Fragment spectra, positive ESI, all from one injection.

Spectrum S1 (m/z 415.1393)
**HIGH [>25%]** 159.044 [C10H7O2+] 191.070 [C11H11O3+]
**MID [5-25%]** 119.086 [C9H11+] 147.044 [C9H7O2+] 175.039 [C10H7O3+] 189.054 [C11H9O3+] 190.062 [C11H10O3+•] 193.049 [C10H9O4+] 207.065 [C11H11O4+] 365.101 397.126
**LOW [<5%]** 131.049 [C9H7O+] 177.056 277.084
Best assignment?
Composition C22H23O8+; not identified further. Estimated probability 1.00. Retention time: 4.5 min.

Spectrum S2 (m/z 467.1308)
**HIGH [>25%]** 197.021 [C10H6NaO3+] 203.067 [C10H12NaO3+] 229.047 [C11H10NaO4+] 261.073 263.088 [C12H16NaO5+] 435.105 [C22H20NaO8+ (loss of CH4O)]
**MID [5-25%]** 175.073 [C9H12NaO2+] 199.036 201.163 231.025 231.062 [C11H12NaO4+] 259.055 391.113 423.138
What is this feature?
Composition C23H24NaO9+; not identified further. Another ion of the same compound would help confirm this. Estimated probability 0.94. Retention time: 4.5 min.

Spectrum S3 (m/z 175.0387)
**HIGH [>25%]** 91.055 [C7H7+ (loss of C3O3)] 119.049 [C8H7O+ (loss of C2O2)] 147.044 [C9H7O2+ (loss of CO)]
**MID [5-25%]** 165.055 175.039 [C10H7O3+ precursor]
**LOW [<5%]** 92.950 129.034
Best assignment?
Composition C10H7O3+; not identified further. Estimated probability 1.00. Retention time: 4.6 min.

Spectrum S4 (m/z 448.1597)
**HIGH [>25%]** 175.039 [C10H7O3+] 193.049 [C10H9O4+] 207.065 [C11H11O4+]
**MID [5-25%]** 147.044 [C9H7O2+]
**LOW [<5%]** 165.054 363.086
Which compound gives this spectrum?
Ion formula probably C22H26NO9+. Estimated probability 0.73. Retention time: 4.6 min.

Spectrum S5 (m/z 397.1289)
**HIGH [>25%]** 159.044 [C10H7O2+] 189.055 [C11H9O3+] 191.070 [C11H11O3+] 207.065 [C11H11O4+ (loss of C11H10O3)] 277.085 [C18H13O3+ (loss of C4H8O4)]
**MID [5-25%]** 175.039 [C10H7O3+] 190.062 [C11H10O3+•] 193.049 [C10H9O4+] 249.092 [C17H13O2+ (loss of C5H8O5)] 287.070 [C19H11O3+ (loss of C3H10O4)] 305.081 [C19H13O4+ (loss of C3H8O3)] 319.096 [C20H15O4+ (loss of C2H6O3)] 337.105 365.102 [C21H17O6+ (loss of CH4O)]
What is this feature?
Composition C22H21O7+; not identified further. Estimated probability 0.97. Retention time: 4.5 min.
Candidates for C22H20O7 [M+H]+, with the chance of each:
Preussomerin YT2, COC1CCC23Oc4cccc5c4C(Oc4ccc(O)c1c42)(O3)C(OC)CC5=O 13%
COC(=O)C1=COC2OC3C(=Cc4ccc(C)c(OC)c4)C(=O)OC34C=CC1C24 3%
something else 84%

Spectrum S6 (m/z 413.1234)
**HIGH [>25%]** 147.044 [C9H7O2+] 175.039 [C10H7O3+] 189.054 [C11H9O3+] 193.049 [C10H9O4+] 207.065 [C11H11O4+]
**MID [5-25%]** 91.055 [C7H7+] 119.049 [C8H7O+] 129.034 [C9H5O+] 131.049 [C9H7O+] 161.060 [C10H9O2+] 179.070 [C10H11O3+] 191.070 [C11H11O3+] 205.050 [C11H9O4+] 363.085
Best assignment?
Composition C22H21O8+; not identified further. Estimated probability 0.98. Retention time: 4.5 min.

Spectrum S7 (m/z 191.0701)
**HIGH [>25%]** 159.044 [C10H7O2+ (loss of CH4O)] 191.070 [C11H11O3+ precursor]
**MID [5-25%]** 103.055 [C8H7+ (loss of C3H4O3)] 119.086 [C9H11+ (loss of C2O3)] 131.049 [C9H7O+ (loss of C2H4O2)]
**LOW [<5%]** 77.039 [C6H5+ (loss of C5H6O3)] 79.055 [C6H7+ (loss of C5H4O3)] 91.055 [C7H7+ (loss of C4H4O3)] 95.050 [C6H7O+ (loss of C5H4O2)] 132.057 135.080 [C9H11O+ (loss of C2O2)] 149.060 [C9H9O2+ (loss of C2H2O)]
Which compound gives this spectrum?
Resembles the [M+H-H2O]+ spectrum of Sinapyl alcohol (COc1cc(C=CCO)cc(OC)c1O, m/z 193.0859); the precursor differs by -H2. That gives C11H11O3+. The scaffold is a hypothesis. Possibly an in-source product of S1. Retention time: 4.5 min.

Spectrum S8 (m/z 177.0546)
**HIGH [>25%]** 93.070 [C7H9+ (loss of C3O3)] 149.060 [C9H9O2+ (loss of CO)] 177.054 [C10H9O3+ precursor]
**MID [5-25%]** 91.055 [C7H7+ (loss of C3H2O3)] 95.050 [C6H7O+ (loss of C4H2O2)] 105.070 [C8H9+ (loss of C2O3)] 121.065 [C8H9O+ (loss of C2O2)]
**LOW [<5%]** 77.039 79.055 103.055 128.951 131.049 159.044
What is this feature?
Composition C10H9O3+; not identified further. Likely class: Benzofurans. Estimated probability 1.00. Retention time: 4.5 min.

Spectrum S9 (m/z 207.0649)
**HIGH [>25%]** 147.044 [C9H7O2+ (loss of C2H4O2)] 175.039 [C10H7O3+ (loss of CH4O)] 193.049 [C10H9O4+ (loss of CH2)] 207.065 [C11H11O4+ precursor]
**MID [5-25%]** 91.055 [C7H7+ (loss of C4H4O4)] 119.049 [C8H7O+ (loss of C3H4O3)] 165.054 [C9H9O3+ (loss of C2H2O)]
**LOW [<5%]** 129.034 179.070
Identity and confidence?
Composition C11H11O4+; not identified further. Estimated probability 1.00. Retention time: 4.6 min.

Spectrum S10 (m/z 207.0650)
**HIGH [>25%]** 147.044 [C9H7O2+ (loss of C2H4O2)] 165.054 [C9H9O3+ (loss of C2H2O)] 175.039 [C10H7O3+ (loss of CH4O)] 193.049 [C10H9O4+ (loss of CH2)]
**MID [5-25%]** 91.055 [C7H7+ (loss of C4H4O4)] 119.049 [C8H7O+ (loss of C3H4O3)] 207.065 [C11H11O4+ precursor]
**LOW [<5%]** 179.070
Which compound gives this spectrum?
Composition C11H11O4+; not identified further. May be an in-source fragment. Estimated probability 1.00. Retention time: 4.5 min.

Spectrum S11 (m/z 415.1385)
**HIGH [>25%]** 147.044 [C9H7O2+] 159.044 [C10H7O2+] 175.039 [C10H7O3+] 191.070 [C11H11O3+] 193.049 [C10H9O4+] 207.065 [C11H11O4+]
**MID [5-25%]** 91.055 [C7H7+] 165.054 [C9H9O3+] 177.054 [C10H9O3+] 189.055 [C11H9O3+] 190.062 365.101 [C21H17O6+ (loss of CH6O2)] 397.128 [C22H21O7+ (loss of H2O)]
**LOW [<5%]** 415.137 [C22H23O8+ precursor]
What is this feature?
Composition C22H23O8+; not identified further. Estimated probability 1.00. Retention time: 4.6 min.

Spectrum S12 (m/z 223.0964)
**HIGH [>25%]** 131.049 [C9H7O+ (loss of C3H8O3)] 159.044 [C10H7O2+ (loss of C2H8O2)] 177.054 [C10H9O3+ (loss of C2H6O)] 191.070 [C11H11O3+ (loss of CH4O)]
**MID [5-25%]** 103.055 [C8H7+ (loss of C4H8O4)] 123.080 [C8H11O+ (loss of C4H4O3)] 163.075 [C10H11O2+ (loss of C2H4O2)] 223.096 [C12H15O4+ precursor]
**LOW [<5%]** 91.055 107.049 173.022 176.981 191.035 199.997
Annotation?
Ion C12H15O4+, likely [M+H]+ of C12H14O4; structure open. Estimated probability 0.91. Retention time: 4.5 min.
Candidates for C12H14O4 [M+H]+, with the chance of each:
dimethyl 2-benzylpropanedioate, COC(=O)C(Cc1ccccc1)C(=O)OC 6%
dimethyl 3,3a,6,6a-tetrahydropentalene-1,4-dicarboxylate, COC(=O)C1=CCC2C(C(=O)OC)=CCC12 4%
something else 90%

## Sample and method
Source: Stachytarpheta cayennensis
Acquired on: Q Exactive
Method: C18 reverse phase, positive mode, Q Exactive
Extract: methanol-water (4:1)
Material: plant
Latitude and longitude as deposited: 21.62 N, 158.01 W
Project: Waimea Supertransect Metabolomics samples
